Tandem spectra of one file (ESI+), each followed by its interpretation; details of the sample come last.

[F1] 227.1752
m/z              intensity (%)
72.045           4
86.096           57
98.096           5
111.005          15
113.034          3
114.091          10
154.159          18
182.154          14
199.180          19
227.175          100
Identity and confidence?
Assigned ions: 199.180 C11H23N2O+, 154.159 C10H20N+, 86.096 C5H12N+. Ion formula C12H23N2O2+; adduct and structure open. Likely class: Carboxylic acids and derivatives. (p = 1.00). Eluted at 5.6 min.

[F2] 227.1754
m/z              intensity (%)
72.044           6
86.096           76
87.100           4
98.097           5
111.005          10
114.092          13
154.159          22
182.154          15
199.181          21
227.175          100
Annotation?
Fragment formulas: 199.181 C11H23N2O+, 154.159 C10H20N+, 86.096 C5H12N+. Ion formula C12H23N2O2+; adduct and structure open. Likely class: Carboxylic acids and derivatives. (p = 1.00). Eluted at 5.6 min.

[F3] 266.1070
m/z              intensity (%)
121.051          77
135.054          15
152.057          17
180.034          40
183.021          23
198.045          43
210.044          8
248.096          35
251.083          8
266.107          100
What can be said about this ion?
Likely formula C11H15N5OS ([M+H]+, ion C11H16N5OS+). Likely class: Imidazopyrimidines. (p = 0.97). Eluted at 5.6 min.
Candidates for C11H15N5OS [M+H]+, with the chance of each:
CC(C)=CCNc1nc(S(C)=O)nc2nc[nH]c12 (in silico) (0.21)
something else (0.79)

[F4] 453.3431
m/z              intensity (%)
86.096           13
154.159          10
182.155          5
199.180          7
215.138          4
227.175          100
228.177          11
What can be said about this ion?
Assigned ions: 227.175 C12H23N2O2+, 86.096 C5H12N+. Ion formula C24H45N4O4+; adduct and structure open. Likely class: Carboxylic acids and derivatives. (p = 1.00). Eluted at 5.6 min.

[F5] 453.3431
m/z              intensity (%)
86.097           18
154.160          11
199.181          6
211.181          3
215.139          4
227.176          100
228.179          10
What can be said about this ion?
Fragments: 227.176 C12H23N2O2+, 199.181 C11H23N2O+, 154.160 C10H20N+, 86.097 C5H12N+. Ion formula C24H45N4O4+; adduct and structure open. (p = 1.00). Eluted at 5.7 min.

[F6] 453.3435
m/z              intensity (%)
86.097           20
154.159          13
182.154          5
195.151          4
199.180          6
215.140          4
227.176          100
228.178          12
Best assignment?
Fragments: 227.176 C12H23N2O2+, 86.097 C5H12N+. Ion formula C24H45N4O4+; adduct and structure open. Likely class: Carboxylic acids and derivatives. (p = 1.00). Eluted at 5.7 min.

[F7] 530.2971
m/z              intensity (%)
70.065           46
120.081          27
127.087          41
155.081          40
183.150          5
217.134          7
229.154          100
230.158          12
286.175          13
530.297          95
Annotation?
Assigned ions: 229.154 C11H21N2O3+, 155.081 C7H11N2O2+, 127.087 C6H11N2O+, 70.065 C4H8N+. Ion formula C27H40N5O6+; adduct and structure open. Likely class: Polypeptides. (p = 1.00). Eluted at 5.8 min.

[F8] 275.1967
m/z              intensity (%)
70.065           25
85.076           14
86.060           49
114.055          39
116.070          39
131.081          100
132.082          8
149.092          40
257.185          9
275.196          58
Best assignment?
Fragment formulas: 149.092 C5H13N2O3+, 131.081 C5H11N2O2+, 114.055 C5H8NO2+, 86.060 C4H8NO+. Likely formula C13H26N2O4 ([M+H]+, ion C13H27N2O4+). Likely class: Carboxylic acids and derivatives. (p = 1.00). Eluted at 5.8 min.
Candidates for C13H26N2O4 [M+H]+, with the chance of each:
CCCCCCCC(=O)N(O)CCCC(N)C(=O)O (in silico) (0.13)
something else (0.87)

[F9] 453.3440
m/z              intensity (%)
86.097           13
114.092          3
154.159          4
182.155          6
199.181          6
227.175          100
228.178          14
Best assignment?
Assigned ions: 227.175 C12H23N2O2+, 86.097 C5H12N+. Ion formula C24H45N4O4+; adduct and structure open. Likely class: Carboxylic acids and derivatives. (p = 1.00). Eluted at 6.0 min.

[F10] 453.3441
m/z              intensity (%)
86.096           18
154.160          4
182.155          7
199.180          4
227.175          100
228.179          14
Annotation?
Fragments: 227.175 C12H23N2O2+, 154.160 C10H20N+, 86.096 C5H12N+. Ion formula C24H45N4O4+; adduct and structure open. Likely class: Carboxylic acids and derivatives. (p = 1.00). Eluted at 6.0 min.

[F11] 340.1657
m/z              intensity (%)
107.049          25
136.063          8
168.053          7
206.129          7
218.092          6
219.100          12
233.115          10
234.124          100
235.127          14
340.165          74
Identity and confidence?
Likely formula C19H21N3O3 ([M+H]+, ion C19H22N3O3+). (p = 0.82). Eluted at 6.1 min.

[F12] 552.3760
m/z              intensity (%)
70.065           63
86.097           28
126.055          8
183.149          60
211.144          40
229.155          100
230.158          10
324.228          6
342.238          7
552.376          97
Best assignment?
Assigned ions: 229.155 C11H21N2O3+, 70.065 C4H8N+. Likely formula C28H49N5O6 ([M+H]+, ion C28H50N5O6+). (p = 0.96). Eluted at 6.3 min.
Candidates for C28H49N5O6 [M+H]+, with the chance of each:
CC(C)CC(N)C(=O)N1CCCC1C(=O)NC(CC(C)C)C(=O)N1CCCC1C(=O)NC(CC(C)C)C(=O)O (0.20)
CCC(C)C(N)C(=O)N1CCCC1C(=O)NC(C(=O)N1CCCC1C(=O)NC(C(=O)O)C(C)CC)C(C)CC (in silico) (0.10)
something else (0.70)

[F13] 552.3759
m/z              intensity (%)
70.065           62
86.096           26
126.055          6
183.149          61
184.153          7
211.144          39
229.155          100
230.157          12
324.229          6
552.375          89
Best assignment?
Fragment formulas: 229.155 C11H21N2O3+, 70.065 C4H8N+. Likely formula C28H49N5O6 ([M+H]+, ion C28H50N5O6+). (p = 0.93). Eluted at 6.5 min.
Candidates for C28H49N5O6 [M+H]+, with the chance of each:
CC(C)CC(N)C(=O)N1CCCC1C(=O)NC(CC(C)C)C(=O)N1CCCC1C(=O)NC(CC(C)C)C(=O)O (0.23)
CCC(C)C(N)C(=O)N1CCCC1C(=O)NC(C(=O)N1CCCC1C(=O)NC(C(=O)O)C(C)CC)C(C)CC (in silico) (0.08)
something else (0.69)

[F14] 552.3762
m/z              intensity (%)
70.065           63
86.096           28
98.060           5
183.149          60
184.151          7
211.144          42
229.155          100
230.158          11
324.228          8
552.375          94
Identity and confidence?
Fragments: 229.155 C11H21N2O3+, 183.149 C10H19N2O+, 70.065 C4H8N+. Likely formula C28H49N5O6 ([M+H]+, ion C28H50N5O6+). Likely class: Carboxylic acids and derivatives. (p = 0.93). Eluted at 6.5 min.
Candidates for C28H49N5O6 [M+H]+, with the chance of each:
CC(C)CC(N)C(=O)N1CCCC1C(=O)NC(CC(C)C)C(=O)N1CCCC1C(=O)NC(CC(C)C)C(=O)O (0.23)
CCC(C)C(N)C(=O)N1CCCC1C(=O)NC(C(=O)N1CCCC1C(=O)NC(C(=O)O)C(C)CC)C(C)CC (in silico) (0.08)
something else (0.69)

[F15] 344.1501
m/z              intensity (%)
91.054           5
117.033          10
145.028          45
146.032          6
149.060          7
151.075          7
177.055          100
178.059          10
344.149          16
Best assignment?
Assigned ions: 177.055 C10H9O3+, 151.075 C9H11O2+, 145.028 C9H5O2+, 117.033 C8H5O+. [M+H]+ of n-feruloyl-3-methoxytyramine (C19H21NO5); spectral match. c1cc(C=CC(O)=NCCc2ccc(O)c(OC)c2)cc(OC)c1O. Eluted at 6.5 min.

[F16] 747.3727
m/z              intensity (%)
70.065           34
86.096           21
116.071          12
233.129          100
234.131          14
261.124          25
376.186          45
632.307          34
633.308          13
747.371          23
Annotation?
Main product ions: 632.307 C34H42N5O7+, 376.186 C19H26N3O5+, 233.129 C13H17N2O2+, 70.065 C4H8N+. Likely formula C39H50N6O9 ([M+H]+, ion C39H51N6O9+). Likely class: Polypeptides. (p = 0.99). Eluted at 6.8 min.
Candidates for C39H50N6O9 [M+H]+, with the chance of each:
CC(C)CC(NC(=O)C(Cc1ccccc1)NC(=O)C1CCC(=O)N1)C(=O)N1CCCC1C(=O)NC(Cc1ccc(O)cc1)C(=O)N1CCCC1C(=O)O (in silico) (0.16)
something else (0.84)

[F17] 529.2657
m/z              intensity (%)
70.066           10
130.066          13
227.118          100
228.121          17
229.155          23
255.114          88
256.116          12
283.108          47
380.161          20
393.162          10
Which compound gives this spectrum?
Ion formula C27H37N4O7+; adduct and structure open. Another ion of the same compound would help confirm this. (p = 0.91). Eluted at 7.1 min.

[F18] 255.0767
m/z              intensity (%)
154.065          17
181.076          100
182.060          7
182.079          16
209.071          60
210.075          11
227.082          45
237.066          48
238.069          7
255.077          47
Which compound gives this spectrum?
Main product ions: 237.066 C14H9N2O2+, 227.082 C13H11N2O2+, 209.071 C13H9N2O+, 181.076 C12H9N2+. Likely formula C14H10N2O3 ([M+H]+, ion C14H11N2O3+). (p = 0.97). Eluted at 7.4 min.
Candidates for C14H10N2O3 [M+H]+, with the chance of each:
9H-Pyrido(3,4-b)indole-3-carboxylic acid, 1-acetyl-, CC(=O)c1nc(C(=O)O)cc2c1[nH]c1ccccc12 (0.15)
O=C(O)c1cc2c([nH]c3ccccc32)c(C=CO)n1 (in silico) (0.10)
something else (0.75)

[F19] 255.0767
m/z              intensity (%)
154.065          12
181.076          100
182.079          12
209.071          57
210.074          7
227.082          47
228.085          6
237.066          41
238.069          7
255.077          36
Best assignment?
Assigned ions: 237.066 C14H9N2O2+, 227.082 C13H11N2O2+, 209.071 C13H9N2O+, 181.076 C12H9N2+. Likely formula C14H10N2O3 ([M+H]+, ion C14H11N2O3+). (p = 0.98). Eluted at 7.4 min.
Candidates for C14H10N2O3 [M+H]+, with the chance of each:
9H-Pyrido(3,4-b)indole-3-carboxylic acid, 1-acetyl-, CC(=O)c1nc(C(=O)O)cc2c1[nH]c1ccccc12 (0.15)
O=C(O)c1cc2c([nH]c3ccccc32)c(C=CO)n1 (in silico) (0.10)
something else (0.75)

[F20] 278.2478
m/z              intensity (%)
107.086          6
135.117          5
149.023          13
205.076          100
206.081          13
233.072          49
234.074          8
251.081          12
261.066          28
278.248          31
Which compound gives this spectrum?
Not annotated. Eluted at 7.6 min.

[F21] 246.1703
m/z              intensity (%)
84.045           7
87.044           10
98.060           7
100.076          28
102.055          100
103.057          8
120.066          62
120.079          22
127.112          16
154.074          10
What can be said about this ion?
Fragments: 120.066 C4H10NO3+, 102.055 C4H8NO2+, 100.076 C5H10NO+. Ion formula C12H24NO4+; adduct and structure open. (p = 1.00). Eluted at 7.6 min.

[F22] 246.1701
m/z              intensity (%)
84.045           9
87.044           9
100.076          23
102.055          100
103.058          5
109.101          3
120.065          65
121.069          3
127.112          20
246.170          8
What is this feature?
Ion formula C12H24NO4+; adduct and structure open. (p = 1.00). Eluted at 7.6 min.

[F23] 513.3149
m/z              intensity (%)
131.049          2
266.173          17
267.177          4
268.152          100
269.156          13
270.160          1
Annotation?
Ion formula C24H46N2NaO8+; adduct and structure open. Another ion of the same compound would help confirm this. (p = 0.96). Eluted at 7.6 min.

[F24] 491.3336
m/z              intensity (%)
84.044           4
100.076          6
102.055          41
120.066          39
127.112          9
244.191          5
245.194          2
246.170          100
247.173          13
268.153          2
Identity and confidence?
Ion formula C24H47N2O8+; adduct and structure open. (p = 0.98). Eluted at 7.6 min.

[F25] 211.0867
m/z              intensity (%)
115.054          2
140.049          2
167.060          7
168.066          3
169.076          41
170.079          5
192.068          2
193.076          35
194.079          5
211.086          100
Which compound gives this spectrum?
Losses: H2O (water) to 193.076. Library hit: 1-acetyl beta carboline; C13H10N2O; [M+H]+; CC(=O)c1nccc2c1[nH]c1ccccc12. No standard was run, so an isomer is possible. Eluted at 7.6 min.

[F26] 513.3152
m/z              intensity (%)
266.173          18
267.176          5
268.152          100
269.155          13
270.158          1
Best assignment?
Ion formula C24H46N2NaO8+; adduct and structure open. Another ion of the same compound would help confirm this. (p = 0.96). Eluted at 7.7 min.

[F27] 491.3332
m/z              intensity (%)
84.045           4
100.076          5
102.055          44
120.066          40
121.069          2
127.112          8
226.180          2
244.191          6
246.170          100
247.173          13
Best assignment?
Main product ions: 246.170 C12H24NO4+, 102.055 C4H8NO2+. Ion formula C24H47N2O8+; adduct and structure open. (p = 0.98). Eluted at 7.7 min.

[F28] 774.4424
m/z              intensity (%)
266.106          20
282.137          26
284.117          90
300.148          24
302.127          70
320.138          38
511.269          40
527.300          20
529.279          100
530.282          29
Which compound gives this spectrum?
No annotation. Eluted at 7.7 min.

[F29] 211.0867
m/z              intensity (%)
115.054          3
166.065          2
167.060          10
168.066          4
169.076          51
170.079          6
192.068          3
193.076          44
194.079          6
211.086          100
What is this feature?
Main product ions: 193.076 C13H9N2+, 169.076 C11H9N2+, 167.060 C11H7N2+, 166.065 C12H8N+. Level 2: 1-acetyl beta carboline | C13H10N2O | [M+H]+ | [nH]1c2ccccc2c2ccnc(C(C)=O)c12. Eluted at 7.7 min.

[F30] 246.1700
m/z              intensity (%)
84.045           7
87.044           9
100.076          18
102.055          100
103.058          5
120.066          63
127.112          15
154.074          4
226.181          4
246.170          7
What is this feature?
Ion formula C12H24NO4+; adduct and structure open. (p = 1.00). Eluted at 7.9 min.

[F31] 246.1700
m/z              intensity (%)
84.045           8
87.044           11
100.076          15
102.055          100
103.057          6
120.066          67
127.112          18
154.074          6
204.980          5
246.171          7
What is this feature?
Peaks explained: 127.112 C8H15O+, 120.066 C4H10NO3+, 102.055 C4H8NO2+, 100.076 C5H10NO+, 87.044 C4H7O2+, 84.045 C4H6NO+. Ion formula C12H24NO4+; adduct and structure open. (p = 1.00). Eluted at 7.9 min.

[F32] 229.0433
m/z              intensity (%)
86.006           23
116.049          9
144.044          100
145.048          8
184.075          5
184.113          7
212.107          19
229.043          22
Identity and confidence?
Fragment formulas: 144.044 C9H6NO+, 116.049 C8H6N+, 86.006 C3H4NS+. Likely formula C12H8N2OS ([M+H]+, ion C12H9N2OS+). (p = 0.98). Eluted at 8.0 min.
Candidates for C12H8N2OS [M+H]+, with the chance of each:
Indothiazinone, O=C(c1nccs1)c1c[nH]c2ccccc12 (0.30)
O=C(c1cncs1)c1c[nH]c2ccccc12 (in silico) (0.06)
something else (0.64)

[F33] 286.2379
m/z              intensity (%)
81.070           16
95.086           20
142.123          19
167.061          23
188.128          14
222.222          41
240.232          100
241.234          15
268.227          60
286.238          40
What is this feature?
Likely formula C16H31NO3 ([M+H]+, ion C16H32NO3+). (p = 0.92). Eluted at 8.0 min.

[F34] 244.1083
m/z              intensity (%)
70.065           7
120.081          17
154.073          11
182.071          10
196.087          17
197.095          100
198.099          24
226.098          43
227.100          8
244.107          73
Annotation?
Fragments: 226.098 C13H12N3O+, 196.087 C12H10N3+, 182.071 C11H8N3+, 120.081 C8H10N+. Likely formula C13H13N3O2 ([M+H]+, ion C13H14N3O2+). (p = 0.78). Eluted at 8.2 min.

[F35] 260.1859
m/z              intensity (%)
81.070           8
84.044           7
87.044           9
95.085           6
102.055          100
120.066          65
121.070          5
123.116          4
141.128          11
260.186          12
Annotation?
Fragment formulas: 120.066 C4H10NO3+, 102.055 C4H8NO2+. Ion formula C13H26NO4+; adduct and structure open. Likely class: Carboxylic acids and derivatives. (p = 1.00). Eluted at 8.6 min.

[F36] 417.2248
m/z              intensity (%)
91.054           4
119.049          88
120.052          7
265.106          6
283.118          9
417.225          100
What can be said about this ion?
Unknown. Eluted at 8.6 min.

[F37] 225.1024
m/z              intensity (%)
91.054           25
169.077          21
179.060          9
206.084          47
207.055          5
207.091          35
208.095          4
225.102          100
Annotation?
Ion formula C14H13N2O+; adduct and structure open. (p = 1.00). Eluted at 8.9 min.

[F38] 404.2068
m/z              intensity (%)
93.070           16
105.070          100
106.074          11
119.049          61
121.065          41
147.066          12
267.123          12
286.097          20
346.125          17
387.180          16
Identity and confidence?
Peaks explained: 387.180 C22H27O6+, 267.123 C14H19O5+, 121.065 C8H9O+, 119.049 C8H7O+, 105.070 C8H9+, 93.070 C7H9+. Likely formula C22H26O6 ([M+NH4]+, ion C22H30NO6+). (p = 0.98). Eluted at 9.1 min.
Candidates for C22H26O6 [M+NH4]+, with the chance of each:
Cc1ccc(C2OC3COC(c4ccc(C)cc4)OC3C(C(O)CO)O2)cc1 (0.44)
Cc1ccc(C2OCC(C(O)C(O)C3COC(c4ccc(C)cc4)O3)O2)cc1 (0.07)
Cc1ccc(C2OCC(C3OC(c4ccc(C)cc4)OC3C(O)CO)O2)cc1 (0.04)
Cc1cccc(C2OC3COC(c4cccc(C)c4)OC3C(C(O)CO)O2)c1 (0.03)
something else (0.42)

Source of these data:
Organism or sample type: Burkholderia
Mass spectrometer: impact
Preparation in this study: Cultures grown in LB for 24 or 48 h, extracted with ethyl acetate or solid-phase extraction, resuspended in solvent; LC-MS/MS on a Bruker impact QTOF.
Medium: LB
Extract: ethyl acetate
Time: 48 h
Title: Burkholderia trimethoprim LB
MassIVE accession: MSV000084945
